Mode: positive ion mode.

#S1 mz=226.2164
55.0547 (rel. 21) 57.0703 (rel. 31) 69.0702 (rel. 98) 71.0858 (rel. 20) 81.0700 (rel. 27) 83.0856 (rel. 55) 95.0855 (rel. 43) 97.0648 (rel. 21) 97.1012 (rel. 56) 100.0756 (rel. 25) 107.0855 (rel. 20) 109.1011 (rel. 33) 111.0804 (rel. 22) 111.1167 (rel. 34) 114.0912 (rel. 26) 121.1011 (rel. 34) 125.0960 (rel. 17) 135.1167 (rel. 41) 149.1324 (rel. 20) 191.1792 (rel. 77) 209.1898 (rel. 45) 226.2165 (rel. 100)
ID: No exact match. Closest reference: FA 18:1 amide ([M+H]+ 282.2791), shifted by -56.0626 (-C4H8). Likely C14H27NO, observed as [M+H]+. Suggests C4H8 fewer (shorter chain). tR 6.3 min.
Peak assignments: 55.0547 C4H7+; 57.0703 C4H9+; 69.0702 C5H9+; 71.0858 C5H11+; 81.0700 C6H9+; 83.0856 C6H11+; 95.0855 C7H11+; 97.0648 C6H9O+; 97.1012 C7H13+; 100.0756 C5H10NO+; 107.0855 C8H11+; 109.1011 C8H13+; 111.0804 C7H11O+; 111.1167 C8H15+; 114.0912 C6H12NO+; 121.1011 C9H13+; 125.0960 C8H13O+; 149.1324 C11H17+ loss of C3H11NO; 191.1792 C14H23+ loss of H2O + NH3; 209.1898 C14H25O+ loss of NH3; 226.2165 C14H28NO+ precursor

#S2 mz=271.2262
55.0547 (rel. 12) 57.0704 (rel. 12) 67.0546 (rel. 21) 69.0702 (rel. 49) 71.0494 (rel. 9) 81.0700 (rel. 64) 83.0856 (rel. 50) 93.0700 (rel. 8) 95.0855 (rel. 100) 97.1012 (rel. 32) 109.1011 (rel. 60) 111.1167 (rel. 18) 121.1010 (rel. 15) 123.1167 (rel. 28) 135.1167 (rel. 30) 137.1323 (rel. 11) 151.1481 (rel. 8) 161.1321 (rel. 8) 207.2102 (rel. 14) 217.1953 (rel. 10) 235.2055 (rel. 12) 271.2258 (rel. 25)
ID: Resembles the [M+H]+ spectrum of FA 18:2;O (m/z 297.2424); the precursor differs by -C2H2. Formula C16H30O3, [M+H]+. Likely change: C2H2 fewer. The scaffold is a hypothesis. tR 6.3 min.
Peak assignments: 55.0547 C4H7+; 57.0704 C4H9+; 67.0546 C5H7+; 69.0702 C5H9+; 71.0494 C4H7O+; 81.0700 C6H9+; 83.0856 C6H11+; 93.0700 C7H9+; 95.0855 C7H11+; 97.1012 C7H13+; 109.1011 C8H13+; 111.1167 C8H15+; 121.1010 C9H13+; 123.1167 C9H15+; 135.1167 C10H15+; 137.1323 C10H17+; 217.1953 C16H25+ loss of 3 H2O; 235.2055 C16H27O+ loss of 2 H2O; 271.2258 C16H31O3+ precursor

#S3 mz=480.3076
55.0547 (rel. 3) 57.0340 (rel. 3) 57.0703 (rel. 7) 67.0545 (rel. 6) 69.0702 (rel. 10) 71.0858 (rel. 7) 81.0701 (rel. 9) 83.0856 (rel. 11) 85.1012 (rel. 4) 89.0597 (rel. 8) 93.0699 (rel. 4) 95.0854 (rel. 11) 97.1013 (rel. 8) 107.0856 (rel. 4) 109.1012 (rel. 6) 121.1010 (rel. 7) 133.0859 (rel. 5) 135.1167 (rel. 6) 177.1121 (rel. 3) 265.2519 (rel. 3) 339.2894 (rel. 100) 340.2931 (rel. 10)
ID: LPE 18:1, C23H46NO7P, [M+H]+; lysophosphatidylethanolamine by its class-specific fragments. tR 6.3 min.
Peak assignments: 57.0703 C4H9+; 67.0545 C5H7+; 69.0702 C5H9+; 71.0858 C5H11+; 81.0701 C6H9+; 83.0856 C6H11+; 85.1012 C6H13+; 89.0597 C4H9O2+; 95.0854 C7H11+; 97.1013 C7H13+; 107.0856 C8H11+; 109.1012 C8H13+; 121.1010 C9H13+; 133.0859 C6H13O3+; 135.1167 C10H15+; 339.2894 C21H39O3+

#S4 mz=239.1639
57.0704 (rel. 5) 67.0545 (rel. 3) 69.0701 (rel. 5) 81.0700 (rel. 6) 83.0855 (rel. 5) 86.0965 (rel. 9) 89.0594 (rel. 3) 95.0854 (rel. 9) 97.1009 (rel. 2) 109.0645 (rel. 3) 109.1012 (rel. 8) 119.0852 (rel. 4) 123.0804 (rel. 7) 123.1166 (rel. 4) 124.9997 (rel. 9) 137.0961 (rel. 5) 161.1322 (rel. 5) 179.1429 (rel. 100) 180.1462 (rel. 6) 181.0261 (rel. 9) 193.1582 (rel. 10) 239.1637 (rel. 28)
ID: Ion formula C14H23O3+; adduct and structure open. (p = 1.00). tR 6.3 min.
Peak assignments: 57.0704 C4H9+; 69.0701 C5H9+; 81.0700 C6H9+; 83.0855 C6H11+; 95.0854 C7H11+; 109.1012 C8H13+; 123.0804 C8H11O+; 137.0961 C9H13O+; 161.1322 C12H17+ loss of C2H6O3; 179.1429 C12H19O+ loss of C2H4O2; 193.1582 C13H21O+ loss of CH2O2; 239.1637 C14H23O3+ precursor

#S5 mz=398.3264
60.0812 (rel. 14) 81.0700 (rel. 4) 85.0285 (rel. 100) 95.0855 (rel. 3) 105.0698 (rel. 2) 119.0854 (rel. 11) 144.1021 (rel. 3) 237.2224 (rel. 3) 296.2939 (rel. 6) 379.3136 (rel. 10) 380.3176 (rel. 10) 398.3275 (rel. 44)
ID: Lipid: CAR 16:1 (C23H43NO4, [M+H]+). Double-bond position and branching are not determined. tR 6.3 min.
Peak assignments: 60.0812 C3H10N+; 81.0700 C6H9+; 85.0285 C4H5O2+; 119.0854 C9H11+; 296.2939 C19H38NO+; 398.3275 C23H44NO4+ precursor

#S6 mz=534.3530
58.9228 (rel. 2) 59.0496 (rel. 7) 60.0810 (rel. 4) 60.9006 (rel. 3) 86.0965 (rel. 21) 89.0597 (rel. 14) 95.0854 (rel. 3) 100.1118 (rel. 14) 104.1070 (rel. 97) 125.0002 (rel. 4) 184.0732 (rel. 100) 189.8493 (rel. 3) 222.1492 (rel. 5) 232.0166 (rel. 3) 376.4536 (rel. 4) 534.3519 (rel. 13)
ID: [M+H]+ of LPC 19:2, C27H52NO7P (rule-based lipid annotation). tR 6.3 min.
Peak assignments: 59.0496 C3H7O+; 86.0965 C5H12N+; 100.1118 C6H14N+; 104.1070 C5H14NO+; 184.0732 C5H15NO4P+; 222.1492 C13H20NO2+; 534.3519 C27H53NO7P+ precursor

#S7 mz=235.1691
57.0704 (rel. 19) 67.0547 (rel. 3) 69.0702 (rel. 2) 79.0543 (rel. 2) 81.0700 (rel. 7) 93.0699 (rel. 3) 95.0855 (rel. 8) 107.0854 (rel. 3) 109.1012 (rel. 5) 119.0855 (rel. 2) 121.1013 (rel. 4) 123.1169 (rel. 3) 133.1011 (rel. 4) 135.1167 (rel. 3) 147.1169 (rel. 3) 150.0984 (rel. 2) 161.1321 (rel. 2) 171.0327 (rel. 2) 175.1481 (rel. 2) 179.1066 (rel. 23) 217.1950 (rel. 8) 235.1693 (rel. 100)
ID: Ion formula C15H23O2+; adduct and structure open. Possibly formed in the source. (p = 1.00). tR 6.4 min.
Peak assignments: 57.0704 C4H9+; 67.0547 C5H7+; 69.0702 C5H9+; 79.0543 C6H7+; 81.0700 C6H9+; 93.0699 C7H9+; 95.0855 C7H11+; 107.0854 C8H11+; 109.1012 C8H13+; 119.0855 C9H11+; 121.1013 C9H13+; 123.1169 C9H15+; 133.1011 C10H13+; 135.1167 C10H15+; 147.1169 C11H15+ loss of C4H8O2; 161.1321 C12H17+ loss of C3H6O2; 175.1481 C13H19+ loss of C2H4O2; 179.1066 C11H15O2+ loss of C4H8; 235.1693 C15H23O2+ precursor

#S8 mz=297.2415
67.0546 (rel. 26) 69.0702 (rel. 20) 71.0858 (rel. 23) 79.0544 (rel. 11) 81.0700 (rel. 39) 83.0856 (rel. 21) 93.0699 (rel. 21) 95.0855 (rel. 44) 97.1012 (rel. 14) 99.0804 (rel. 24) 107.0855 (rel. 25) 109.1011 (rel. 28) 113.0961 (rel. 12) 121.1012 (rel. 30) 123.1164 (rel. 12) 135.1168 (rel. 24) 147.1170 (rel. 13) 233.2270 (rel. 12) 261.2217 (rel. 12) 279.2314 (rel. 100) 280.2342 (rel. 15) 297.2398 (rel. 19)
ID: Ion formula C18H33O3+; adduct and structure open. (p = 1.00). tR 6.4 min.
Peak assignments: 67.0546 C5H7+; 69.0702 C5H9+; 71.0858 C5H11+; 79.0544 C6H7+; 81.0700 C6H9+; 83.0856 C6H11+; 93.0699 C7H9+; 95.0855 C7H11+; 97.1012 C7H13+; 99.0804 C6H11O+; 107.0855 C8H11+; 109.1011 C8H13+; 113.0961 C7H13O+; 121.1012 C9H13+; 123.1164 C9H15+; 135.1168 C10H15+; 147.1170 C11H15+; 233.2270 C17H29+ loss of CH2O2 + H2O; 261.2217 C18H29O+ loss of 2 H2O; 279.2314 C18H31O2+ loss of H2O; 297.2398 C18H33O3+ precursor

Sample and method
Species: Mus musculus
Instrument: Q Exactive
Sample metadata: treatment: sleep deprivation; method: C18 reverse phase, positive mode, Q Exactive; strain: C57BL/6N; material: serum; extract: methanol-water (4:1)
Study: ONR Primary - plasma
Accession: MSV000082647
